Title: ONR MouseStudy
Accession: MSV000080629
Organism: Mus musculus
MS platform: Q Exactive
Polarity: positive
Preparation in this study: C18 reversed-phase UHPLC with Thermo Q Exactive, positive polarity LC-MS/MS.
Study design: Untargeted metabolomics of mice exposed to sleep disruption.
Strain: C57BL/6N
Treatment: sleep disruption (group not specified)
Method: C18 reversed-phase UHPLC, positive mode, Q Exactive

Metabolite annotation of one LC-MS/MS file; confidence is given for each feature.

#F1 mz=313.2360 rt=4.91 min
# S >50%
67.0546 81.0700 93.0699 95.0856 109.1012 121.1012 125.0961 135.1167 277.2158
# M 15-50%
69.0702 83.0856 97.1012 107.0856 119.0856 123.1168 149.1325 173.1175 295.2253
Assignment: Composition C18H33O4+; not identified further.
Fragment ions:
- 67.0546 C5H7+
- 69.0702 C5H9+
- 81.0700 C6H9+
- 83.0856 C6H11+
- 93.0699 C7H9+
- 95.0856 C7H11+
- 97.1012 C7H13+
- 107.0856 C8H11+
- 109.1012 C8H13+
- 119.0856 C9H11+
- 123.1168 C9H15+
- 125.0961 C8H13O+
- 135.1167 C10H15+
- 149.1325 C11H17+
- 173.1175 C9H17O3+
- 277.2158 C18H29O2+
- 295.2253 C18H31O3+

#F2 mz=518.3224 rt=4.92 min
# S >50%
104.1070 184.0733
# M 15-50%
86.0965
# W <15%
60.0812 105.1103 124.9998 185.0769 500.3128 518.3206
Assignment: Fragments are those of a lysophosphatidylcholine. Mass fits LPC 18:3, C26H48NO7P, as [M+H]+.
Fragment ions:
- 60.0812 C3H10N+
- 86.0965 C5H12N+
- 104.1070 C5H14NO+
- 124.9998 C2H6O4P+
- 184.0733 C5H15NO4P+
- 500.3128 C26H47NO6P+
- 518.3206 C26H49NO7P+ (precursor)

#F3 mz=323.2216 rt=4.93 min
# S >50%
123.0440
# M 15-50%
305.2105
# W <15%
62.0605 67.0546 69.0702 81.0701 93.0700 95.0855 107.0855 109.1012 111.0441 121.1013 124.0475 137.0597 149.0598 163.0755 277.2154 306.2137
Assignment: Composition C19H31O4+; not identified further.
Fragment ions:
- 69.0702 C5H9+
- 81.0701 C6H9+
- 95.0855 C7H11+
- 109.1012 C8H13+
- 123.0440 C7H7O2+
- 149.0598 C9H9O2+
- 163.0755 C10H11O2+
- 277.2154 C18H29O2+
- 305.2105 C19H29O3+

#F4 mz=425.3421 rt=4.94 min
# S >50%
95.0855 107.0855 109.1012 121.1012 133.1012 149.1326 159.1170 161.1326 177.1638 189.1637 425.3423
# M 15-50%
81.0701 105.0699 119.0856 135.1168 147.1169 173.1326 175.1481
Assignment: Composition C29H45O2+; not identified further.
Fragment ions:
- 81.0701 C6H9+
- 95.0855 C7H11+
- 105.0699 C8H9+
- 107.0855 C8H11+
- 109.1012 C8H13+
- 119.0856 C9H11+
- 135.1168 C10H15+
- 147.1169 C11H15+
- 149.1326 C11H17+
- 159.1170 C12H15+
- 161.1326 C12H17+
- 173.1326 C13H17+
- 175.1481 C13H19+
- 177.1638 C13H21+
- 189.1637 C14H21+
- 425.3423 C29H45O2+ (precursor)

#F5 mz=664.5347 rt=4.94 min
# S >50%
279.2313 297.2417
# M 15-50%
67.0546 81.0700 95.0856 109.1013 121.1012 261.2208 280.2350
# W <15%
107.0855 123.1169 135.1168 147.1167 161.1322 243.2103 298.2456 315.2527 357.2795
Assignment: Likely formula C36H70O9 ([M+NH4]+, ion C36H74NO9+). Class: Fatty Acyls.
Fragment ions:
- 67.0546 C5H7+
- 81.0700 C6H9+
- 95.0856 C7H11+
- 107.0855 C8H11+
- 109.1013 C8H13+
- 123.1169 C9H15+
- 135.1168 C10H15+
- 147.1167 C11H15+
- 161.1322 C12H17+
- 243.2103 C18H27+
- 261.2208 C18H29O+
- 279.2313 C18H31O2+
- 297.2417 C18H33O3+
- 315.2527 C18H35O4+
- 357.2795 C24H37O2+

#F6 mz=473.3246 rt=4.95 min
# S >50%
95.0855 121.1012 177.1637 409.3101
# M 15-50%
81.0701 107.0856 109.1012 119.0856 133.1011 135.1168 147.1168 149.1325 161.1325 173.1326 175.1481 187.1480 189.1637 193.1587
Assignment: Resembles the [M+H]+ spectrum of a known compound (C=C(C)C1CCC2(C(=O)O)CCC3(C)C(CCC4C5(C)CCC(=O)C(C)(C)C5C(O)CC43C)C12, m/z 471.3469); the precursor differs by +O -CH2. 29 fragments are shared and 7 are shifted. Likely C29H44O5, observed as [M+H]+. Treat the relationship as a lead only.
Fragment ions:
- 81.0701 C6H9+
- 95.0855 C7H11+
- 107.0856 C8H11+
- 109.1012 C8H13+
- 119.0856 C9H11+
- 135.1168 C10H15+
- 147.1168 C11H15+
- 149.1325 C11H17+
- 161.1325 C12H17+
- 173.1326 C13H17+
- 175.1481 C13H19+
- 177.1637 C13H21+
- 187.1480 C14H19+
- 189.1637 C14H21+
- 193.1587 C13H21O+
- 409.3101 C28H41O2+

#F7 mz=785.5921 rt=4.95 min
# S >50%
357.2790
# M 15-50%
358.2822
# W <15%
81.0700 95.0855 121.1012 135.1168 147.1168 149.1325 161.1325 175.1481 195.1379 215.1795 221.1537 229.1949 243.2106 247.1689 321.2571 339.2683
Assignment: Composition C48H81O8+; not identified further. Class: Steroids and steroid derivatives.
Fragment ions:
- 81.0700 C6H9+
- 95.0855 C7H11+
- 135.1168 C10H15+
- 147.1168 C11H15+
- 149.1325 C11H17+
- 161.1325 C12H17+
- 175.1481 C13H19+
- 195.1379 C12H19O2+
- 215.1795 C16H23+
- 221.1537 C14H21O2+
- 229.1949 C17H25+
- 243.2106 C18H27+
- 247.1689 C16H23O2+
- 321.2571 C24H33+
- 339.2683 C24H35O+
- 357.2790 C24H37O2+
Chance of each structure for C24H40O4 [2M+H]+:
- Deoxycholic acid, CC(CCC(=O)O)C1CCC2C3CCC4CC(O)CCC4(C)C3CC(O)C12C, p=0.30
- ChenoDeoxyCholic acid, CC(CCC(=O)O)C1CCC2C3C(O)CC4CC(O)CCC4(C)C3CCC12C, p=0.13
- Hyodeoxycholic acid, CC(CCC(=O)O)C1CCC2C3CC(O)C4CC(O)CCC4(C)C3CCC12C, p=0.05
- CC(CCC(=O)O)C1CCC2C3CCC4CC(O)CCC4(C)C3C(O)CC12C, p=0.04
- 1beta,3alpha-Dihydroxy-5beta-cholan-24-oic Acid, CC(CCC(=O)O)C1CCC2C3CCC4CC(O)CC(O)C4(C)C3CCC12C, p=0.03
- none of these, p=0.45

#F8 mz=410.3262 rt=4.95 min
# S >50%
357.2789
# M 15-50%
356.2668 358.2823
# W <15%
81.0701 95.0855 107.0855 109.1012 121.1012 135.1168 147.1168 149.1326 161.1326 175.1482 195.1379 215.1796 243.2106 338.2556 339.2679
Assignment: Neutral formula C24H40O4 ([M+NH4]+); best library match Deoxycholic acid, SMILES C(C)(CCC(=O)O)C1CCC2C3CCC4CC(O)CCC4(C)C3CC(O)C12C. The spectrum does not separate it from ChenoDeoxyCholic acid (CC(CCC(=O)O)C1CCC2C3C(O)CC4CC(O)CCC4(C)C3CCC12C). Belongs to Lipids and lipid-like molecules > Steroids and steroid derivatives.
Fragment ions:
- 81.0701 C6H9+
- 95.0855 C7H11+
- 107.0855 C8H11+
- 109.1012 C8H13+
- 135.1168 C10H15+
- 147.1168 C11H15+
- 149.1326 C11H17+
- 161.1326 C12H17+
- 175.1482 C13H19+
- 195.1379 C12H19O2+
- 215.1796 C16H23+
- 339.2679 C24H35O+
- 357.2789 C24H37O2+

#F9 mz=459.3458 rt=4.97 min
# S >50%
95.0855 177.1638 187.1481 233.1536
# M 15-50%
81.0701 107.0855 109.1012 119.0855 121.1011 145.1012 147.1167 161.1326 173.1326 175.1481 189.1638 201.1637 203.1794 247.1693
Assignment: Likely formula C29H46O4 ([M+H]+, ion C29H47O4+). Class: Prenol lipids.
Fragment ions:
- 81.0701 C6H9+
- 95.0855 C7H11+
- 107.0855 C8H11+
- 109.1012 C8H13+
- 119.0855 C9H11+
- 145.1012 C11H13+
- 147.1167 C11H15+
- 161.1326 C12H17+
- 173.1326 C13H17+
- 175.1481 C13H19+
- 177.1638 C13H21+
- 187.1481 C14H19+
- 189.1638 C14H21+
- 201.1637 C15H21+
- 203.1794 C15H23+
- 233.1536 C15H21O2+
- 247.1693 C16H23O2+

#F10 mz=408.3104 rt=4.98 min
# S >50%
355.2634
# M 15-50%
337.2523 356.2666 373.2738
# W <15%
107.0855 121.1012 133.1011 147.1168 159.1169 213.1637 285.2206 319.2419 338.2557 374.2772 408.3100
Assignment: Composition C24H42NO4+; not identified further. Class: Steroids and steroid derivatives.
Fragment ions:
- 213.1637 C16H21+
- 319.2419 C24H31+
- 337.2523 C24H33O+
- 355.2634 C24H35O2+
- 373.2738 C24H37O3+
- 408.3100 C24H42NO4+ (precursor)

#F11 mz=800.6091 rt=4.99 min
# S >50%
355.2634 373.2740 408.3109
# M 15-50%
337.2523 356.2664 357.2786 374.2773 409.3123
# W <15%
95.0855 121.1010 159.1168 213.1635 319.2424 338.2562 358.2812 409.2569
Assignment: No annotation.

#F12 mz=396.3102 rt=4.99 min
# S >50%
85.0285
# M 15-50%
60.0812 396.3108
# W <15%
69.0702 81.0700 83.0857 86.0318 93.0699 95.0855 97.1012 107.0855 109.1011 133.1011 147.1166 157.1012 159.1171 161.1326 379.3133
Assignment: Composition C23H42NO4+; not identified further. Class: Fatty Acyls.
Fragment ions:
- 60.0812 C3H10N+
- 69.0702 C5H9+
- 81.0700 C6H9+
- 83.0857 C6H11+
- 85.0285 C4H5O2+
- 95.0855 C7H11+
- 97.1012 C7H13+
- 107.0855 C8H11+
- 109.1011 C8H13+
- 147.1166 C11H15+
- 159.1171 C12H15+
- 161.1326 C12H17+
- 396.3108 C23H42NO4+ (precursor)

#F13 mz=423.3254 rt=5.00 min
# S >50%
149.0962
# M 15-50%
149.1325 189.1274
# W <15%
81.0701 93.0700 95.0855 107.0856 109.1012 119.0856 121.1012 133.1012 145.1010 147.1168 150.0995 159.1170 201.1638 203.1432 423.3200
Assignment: Composition C29H43O2+; not identified further. Class: Prenol lipids.
Fragment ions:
- 81.0701 C6H9+
- 93.0700 C7H9+
- 95.0855 C7H11+
- 107.0856 C8H11+
- 109.1012 C8H13+
- 119.0856 C9H11+
- 145.1010 C11H13+
- 147.1168 C11H15+
- 149.0962 C10H13O+
- 149.1325 C11H17+
- 159.1170 C12H15+
- 189.1274 C13H17O+
- 201.1638 C15H21+
- 203.1432 C14H19O+

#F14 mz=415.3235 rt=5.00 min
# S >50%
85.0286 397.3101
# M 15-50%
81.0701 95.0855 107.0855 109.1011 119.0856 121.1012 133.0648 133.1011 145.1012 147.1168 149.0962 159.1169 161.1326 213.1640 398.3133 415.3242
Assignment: Composition C27H43O3+; not identified further. Class: Steroids and steroid derivatives.
Fragment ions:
- 81.0701 C6H9+
- 85.0286 C4H5O2+
- 95.0855 C7H11+
- 107.0855 C8H11+
- 109.1011 C8H13+
- 119.0856 C9H11+
- 133.0648 C9H9O+
- 145.1012 C11H13+
- 147.1168 C11H15+
- 149.0962 C10H13O+
- 159.1169 C12H15+
- 161.1326 C12H17+
- 213.1640 C16H21+
- 397.3101 C27H41O2+
- 415.3242 C27H43O3+ (precursor)
Chance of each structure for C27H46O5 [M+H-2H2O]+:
- CC(CCC(=O)OCCCO)C1CCC2C3CCC4CC(O)CCC4(C)C3CC(O)C12C, p=0.10
- none of these, p=0.90

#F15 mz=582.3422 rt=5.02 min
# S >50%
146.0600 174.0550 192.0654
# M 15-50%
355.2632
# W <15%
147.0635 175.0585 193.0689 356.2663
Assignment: Likely formula C34H47NO7 ([M+H]+, ion C34H48NO7+). Class: Steroids and steroid derivatives.
Fragment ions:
- 146.0600 C9H8NO+
- 174.0550 C10H8NO2+
- 192.0654 C10H10NO3+
- 355.2632 C24H35O2+
Chance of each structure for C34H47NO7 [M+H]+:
- CC(CCC(=O)O)C1CCC2C3C(O)CC4CC(OC(=O)CC5C(=O)Nc6ccccc65)CCC4(C)C3CC(O)C12C (in silico), p=0.17
- none of these, p=0.83

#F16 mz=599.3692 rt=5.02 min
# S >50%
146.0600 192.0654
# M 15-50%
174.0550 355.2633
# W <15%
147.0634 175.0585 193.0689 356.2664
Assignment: Likely formula C34H47NO7 ([M+NH4]+, ion C34H51N2O7+). Class: Steroids and steroid derivatives.
Fragment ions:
- 146.0600 C9H8NO+
- 174.0550 C10H8NO2+
- 192.0654 C10H10NO3+
- 355.2633 C24H35O2+
Chance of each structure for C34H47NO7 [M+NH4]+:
- CC(CCC(=O)O)C1CCC2C3C(O)CC4CC(OC(=O)CC5C(=O)Nc6ccccc65)CCC4(C)C3CC(O)C12C (in silico), p=0.15
- none of these, p=0.85

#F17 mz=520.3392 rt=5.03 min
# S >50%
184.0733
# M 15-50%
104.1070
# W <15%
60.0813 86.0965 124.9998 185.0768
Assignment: [M+H]+ of LPC 18:2, C26H50NO7P (rule-based lipid annotation).
Fragment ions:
- 86.0965 C5H12N+
- 104.1070 C5H14NO+
- 124.9998 C2H6O4P+
- 184.0733 C5H15NO4P+

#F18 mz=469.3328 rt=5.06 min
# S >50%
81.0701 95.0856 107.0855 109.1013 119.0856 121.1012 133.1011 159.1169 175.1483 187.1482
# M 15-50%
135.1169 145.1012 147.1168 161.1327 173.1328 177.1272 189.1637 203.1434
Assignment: Composition C30H45O4+; not identified further.
Fragment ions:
- 81.0701 C6H9+
- 95.0856 C7H11+
- 107.0855 C8H11+
- 109.1013 C8H13+
- 119.0856 C9H11+
- 135.1169 C10H15+
- 145.1012 C11H13+
- 147.1168 C11H15+
- 159.1169 C12H15+
- 161.1327 C12H17+
- 173.1328 C13H17+
- 175.1483 C13H19+
- 177.1272 C12H17O+
- 187.1482 C14H19+
- 189.1637 C14H21+
- 203.1434 C14H19O+

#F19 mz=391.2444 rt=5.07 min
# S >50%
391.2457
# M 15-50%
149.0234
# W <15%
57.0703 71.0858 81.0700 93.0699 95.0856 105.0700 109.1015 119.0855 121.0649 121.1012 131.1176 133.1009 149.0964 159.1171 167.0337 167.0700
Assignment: Likely formula C21H36O5 ([M+Na]+, ion C21H36NaO5+).
Fragment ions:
- 57.0703 C4H9+
- 71.0858 C5H11+
- 81.0700 C6H9+
- 93.0699 C7H9+
- 95.0856 C7H11+
- 105.0700 C8H9+
- 109.1015 C8H13+
- 119.0855 C9H11+
- 121.0649 C8H9O+
- 149.0234 C8H5O3+
- 149.0964 C10H13O+
- 159.1171 C12H15+
- 167.0337 C8H7O4+
- 167.0700 C9H11O3+
- 391.2457 C21H36NaO5+ (precursor)

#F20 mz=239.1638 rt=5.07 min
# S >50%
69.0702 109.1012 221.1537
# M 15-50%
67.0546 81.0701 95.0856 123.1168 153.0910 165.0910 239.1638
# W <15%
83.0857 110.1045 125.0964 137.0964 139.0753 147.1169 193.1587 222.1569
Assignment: Composition C14H23O3+; not identified further.
Fragment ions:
- 67.0546 C5H7+
- 69.0702 C5H9+
- 81.0701 C6H9+
- 83.0857 C6H11+
- 95.0856 C7H11+
- 109.1012 C8H13+
- 123.1168 C9H15+
- 125.0964 C8H13O+
- 137.0964 C9H13O+
- 139.0753 C8H11O2+
- 147.1169 C11H15+
- 153.0910 C9H13O2+
- 165.0910 C10H13O2+
- 193.1587 C13H21O+
- 221.1537 C14H21O2+
- 239.1638 C14H23O3+ (precursor)

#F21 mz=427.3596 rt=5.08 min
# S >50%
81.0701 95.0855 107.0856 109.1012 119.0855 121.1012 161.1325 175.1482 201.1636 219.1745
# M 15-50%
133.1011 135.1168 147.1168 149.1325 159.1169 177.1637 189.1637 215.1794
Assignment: Composition C29H47O2+; not identified further. Class: Prenol lipids.
Fragment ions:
- 81.0701 C6H9+
- 95.0855 C7H11+
- 107.0856 C8H11+
- 109.1012 C8H13+
- 119.0855 C9H11+
- 135.1168 C10H15+
- 147.1168 C11H15+
- 149.1325 C11H17+
- 159.1169 C12H15+
- 161.1325 C12H17+
- 175.1482 C13H19+
- 177.1637 C13H21+
- 189.1637 C14H21+
- 201.1636 C15H21+
- 215.1794 C16H23+
- 219.1745 C15H23O+

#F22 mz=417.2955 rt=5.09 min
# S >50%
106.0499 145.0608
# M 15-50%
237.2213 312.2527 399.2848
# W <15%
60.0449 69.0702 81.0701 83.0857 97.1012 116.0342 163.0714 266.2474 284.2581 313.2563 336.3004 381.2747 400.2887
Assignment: Likely formula C21H40N2O6 ([M+H]+, ion C21H41N2O6+). Class: Carboxylic acids and derivatives.
Fragment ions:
- 60.0449 C2H6NO+
- 69.0702 C5H9+
- 81.0701 C6H9+
- 83.0857 C6H11+
- 97.1012 C7H13+
- 106.0499 C3H8NO3+
- 116.0342 C4H6NO3+
- 145.0608 C5H9N2O3+
- 163.0714 C5H11N2O4+
- 237.2213 C16H29O+
- 266.2474 C17H32NO+
- 284.2581 C17H34NO2+
- 312.2527 C18H34NO3+
- 381.2747 C21H37N2O4+
- 399.2848 C21H39N2O5+
Chance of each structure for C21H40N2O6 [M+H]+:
- CCCCCCCCCCCCCC(O)CC(=O)NCC(=O)NC(CO)C(=O)O (in silico), p=0.15
- CC(C)CCCCCCCCCCC(O)CC(=O)NCC(=O)NC(CO)C(=O)O (in silico), p=0.06
- none of these, p=0.79

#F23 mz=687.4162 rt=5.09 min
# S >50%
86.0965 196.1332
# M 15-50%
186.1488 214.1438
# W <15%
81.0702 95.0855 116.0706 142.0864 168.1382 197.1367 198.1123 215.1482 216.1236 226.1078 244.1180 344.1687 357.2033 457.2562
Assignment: Likely formula C33H55N3O11 ([M+NH4]+, ion C33H59N4O11+). Class: Peptidomimetics.
Fragment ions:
- 81.0702 C6H9+
- 86.0965 C5H12N+
- 95.0855 C7H11+
- 116.0706 C5H10NO2+
- 168.1382 C10H18NO+
- 186.1488 C10H20NO2+
- 196.1332 C11H18NO2+
- 198.1123 C10H16NO3+
- 214.1438 C11H20NO3+
- 226.1078 C11H16NO4+
- 244.1180 C11H18NO5+
Chance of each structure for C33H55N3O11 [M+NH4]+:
- CC(C)C1OC(=O)C(C(C)C)N(C)C(=O)C(C(C)C)OC(=O)C(C(C)C(=O)O)N(C)C(=O)C(C(C)C)OC(=O)C(C(C)C)N(C)C1=O (in silico), p=0.20
- CC(C)C1OC(=O)C(C(C)C)N(C)C(=O)C(C(C)C)OC(=O)C(C(C)C)N(C)C(=O)C(C(C)C(=O)O)OC(=O)C(C(C)C)N(C)C1=O (in silico), p=0.03
- none of these, p=0.77

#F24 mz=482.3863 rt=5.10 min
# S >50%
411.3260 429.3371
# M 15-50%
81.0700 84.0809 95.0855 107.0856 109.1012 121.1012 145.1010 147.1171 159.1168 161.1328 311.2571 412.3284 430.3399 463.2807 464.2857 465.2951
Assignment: Likely formula C28H48O5 ([M+NH4]+, ion C28H52NO5+). Class: Steroids and steroid derivatives.
Fragment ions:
- 81.0700 C6H9+
- 95.0855 C7H11+
- 107.0856 C8H11+
- 109.1012 C8H13+
- 145.1010 C11H13+
- 147.1171 C11H15+
- 159.1168 C12H15+
- 161.1328 C12H17+
- 311.2571 C19H35O3+
- 411.3260 C28H43O2+
- 429.3371 C28H45O3+
Chance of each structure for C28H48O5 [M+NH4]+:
- CC(CCC(C)C1CCC2C3C(O)CC4CC(O)CCC4(C)C3CC(O)C12C)C(C)C(=O)O, p=0.05
- CCC1C(O)C2C3CCC(C(C)CC(C)C(=O)O)C3(C)C(O)CC2C2(C)CCC(O)CC12C, p=0.04
- CCC1C2CC(O)CCC2(C)C2CC(O)C3(C)C(C(C)CC(C)C(=O)O)CCC3C2C1(C)O, p=0.03
- none of these, p=0.88

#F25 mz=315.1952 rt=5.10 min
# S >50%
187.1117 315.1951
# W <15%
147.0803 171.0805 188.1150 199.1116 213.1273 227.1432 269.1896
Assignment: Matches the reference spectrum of 1,4a-dimethyl-9-oxo-7-propan-2-yl-3,4,10,10a-tetrahydro-2H-phenanthrene-1-carboxylic acid. Formula C20H26O3, ion [M+H]+, structure CC(C)c1ccc2c(c1)C(=O)CC1C(C)(C(=O)O)CCCC21C. Belongs to Prenol lipids.
Fragment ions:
- 147.0803 C10H11O+
- 171.0805 C12H11O+
- 187.1117 C13H15O+
- 199.1116 C14H15O+
- 213.1273 C15H17O+
- 227.1432 C16H19O+
- 269.1896 C19H25O+
- 315.1951 C20H27O3+ (precursor)

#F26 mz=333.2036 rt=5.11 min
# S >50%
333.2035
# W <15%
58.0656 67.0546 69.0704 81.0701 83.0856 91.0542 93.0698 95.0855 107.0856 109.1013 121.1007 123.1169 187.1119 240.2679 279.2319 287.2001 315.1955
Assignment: Composition C20H29O4+; not identified further. May be an in-source fragment.
Fragment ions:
- 67.0546 C5H7+
- 69.0704 C5H9+
- 81.0701 C6H9+
- 83.0856 C6H11+
- 91.0542 C7H7+
- 93.0698 C7H9+
- 95.0855 C7H11+
- 107.0856 C8H11+
- 109.1013 C8H13+
- 123.1169 C9H15+
- 187.1119 C13H15O+
- 287.2001 C19H27O2+
- 315.1955 C20H27O3+
- 333.2035 C20H29O4+ (precursor)

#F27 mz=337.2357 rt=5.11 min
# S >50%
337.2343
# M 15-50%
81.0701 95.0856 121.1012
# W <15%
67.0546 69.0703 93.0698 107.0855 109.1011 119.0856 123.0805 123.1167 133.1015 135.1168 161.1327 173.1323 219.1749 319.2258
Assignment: No confident match or formula.

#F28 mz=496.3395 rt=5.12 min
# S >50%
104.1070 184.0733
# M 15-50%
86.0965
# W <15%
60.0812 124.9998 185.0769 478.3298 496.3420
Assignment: [M+H]+ of LPC 16:0, C24H50NO7P (rule-based lipid annotation).
Fragment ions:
- 60.0812 C3H10N+
- 86.0965 C5H12N+
- 104.1070 C5H14NO+
- 124.9998 C2H6O4P+
- 184.0733 C5H15NO4P+
- 496.3420 C24H51NO7P+ (precursor)

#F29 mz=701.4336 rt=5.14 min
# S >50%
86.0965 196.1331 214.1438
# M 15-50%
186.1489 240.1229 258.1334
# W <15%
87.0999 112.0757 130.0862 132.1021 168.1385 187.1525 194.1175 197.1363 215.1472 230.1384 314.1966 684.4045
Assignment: Likely formula C34H57N3O11 ([M+NH4]+, ion C34H61N4O11+). Class: Peptidomimetics.
Fragment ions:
- 86.0965 C5H12N+
- 112.0757 C6H10NO+
- 130.0862 C6H12NO2+
- 132.1021 C6H14NO2+
- 186.1489 C10H20NO2+
- 194.1175 C11H16NO2+
- 196.1331 C11H18NO2+
- 214.1438 C11H20NO3+
- 230.1384 C11H20NO4+
- 240.1229 C12H18NO4+
- 258.1334 C12H20NO5+
Chance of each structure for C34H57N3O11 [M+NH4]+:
- CCC(C(=O)O)C1C(=O)OC(C(C)C)C(=O)N(C)C(C(C)C)C(=O)OC(C(C)C)C(=O)N(C)C(C(C)C)C(=O)OC(C(C)C)C(=O)N1C (in silico), p=0.06
- CC(C)C1OC(=O)C(C(C)C)N(C)C(=O)C(C(C)C)OC(=O)C(C(C)CC(=O)O)N(C)C(=O)C(C(C)C)OC(=O)C(C(C)C)N(C)C1=O (in silico), p=0.04
- CCC(C(=O)O)C1OC(=O)C(C(C)C)N(C)C(=O)C(C(C)C)OC(=O)C(C(C)C)N(C)C(=O)C(C(C)C)OC(=O)C(C(C)C)N(C)C1=O (in silico), p=0.03
- none of these, p=0.87

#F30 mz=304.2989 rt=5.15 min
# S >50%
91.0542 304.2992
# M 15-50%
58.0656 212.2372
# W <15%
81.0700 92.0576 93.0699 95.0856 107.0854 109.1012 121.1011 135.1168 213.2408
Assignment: Benzododecinium, CCCCCCCCCCCC[N+](C)(C)Cc1ccccc1 or a close isomer (C21H38N, [M]+). Class: Benzene and substituted derivatives.
Fragment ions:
- 58.0656 C3H8N+
- 81.0700 C6H9+
- 91.0542 C7H7+
- 93.0699 C7H9+
- 95.0856 C7H11+
- 109.1012 C8H13+
- 135.1168 C10H15+
- 212.2372 C14H30N+
- 304.2992 C21H38N+ (precursor)
Chance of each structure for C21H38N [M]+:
- Benzododecinium, CCCCCCCCCCCC[N+](C)(C)Cc1ccccc1, p=0.93
- none of these, p=0.07

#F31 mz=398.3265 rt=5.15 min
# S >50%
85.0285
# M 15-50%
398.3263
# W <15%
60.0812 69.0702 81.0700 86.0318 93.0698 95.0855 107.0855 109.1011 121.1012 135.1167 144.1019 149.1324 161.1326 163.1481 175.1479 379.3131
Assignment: Level 3: CAR 16:1 | C23H43NO4 | [M+H]+.
Fragment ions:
- 60.0812 C3H10N+
- 69.0702 C5H9+
- 81.0700 C6H9+
- 85.0285 C4H5O2+
- 95.0855 C7H11+
- 107.0855 C8H11+
- 109.1011 C8H13+
- 135.1167 C10H15+
- 149.1324 C11H17+
- 161.1326 C12H17+
- 163.1481 C12H19+
- 398.3263 C23H44NO4+ (precursor)
